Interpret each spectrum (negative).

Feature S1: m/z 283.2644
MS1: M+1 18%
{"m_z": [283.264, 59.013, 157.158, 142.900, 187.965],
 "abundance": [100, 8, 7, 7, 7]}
Ion formula C18H35O2-; adduct and structure open. Retention 17.6 min. Collision energy 35.

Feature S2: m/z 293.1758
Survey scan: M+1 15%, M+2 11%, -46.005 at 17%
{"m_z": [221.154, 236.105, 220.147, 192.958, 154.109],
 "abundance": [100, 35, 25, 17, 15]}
Ion formula C17H25O4-; adduct and structure open. Class: Prenol lipids. Retention 17.6 min. Collision energy 35.

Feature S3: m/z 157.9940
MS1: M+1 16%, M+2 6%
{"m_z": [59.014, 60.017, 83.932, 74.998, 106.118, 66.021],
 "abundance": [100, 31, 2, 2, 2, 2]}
No annotation. Retention 17.5 min. Collision energy 35.

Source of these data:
Species: Vibrio cholerae
Mass spectrometer: Thermo Fusion Orbitrap
Study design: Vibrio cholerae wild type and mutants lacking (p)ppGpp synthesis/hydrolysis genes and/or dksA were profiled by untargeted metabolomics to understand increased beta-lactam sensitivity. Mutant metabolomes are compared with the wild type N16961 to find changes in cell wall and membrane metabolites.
Run details: material: bacterial cells; strain: N16961 background; method: hilic neg; sample source: Bacterial origin; factor: mutanat
Data set: (p)ppGpp and DksA play crucial role in reducing the efficacy of -lactam antibiotics by modulating bacterial membrane permeability
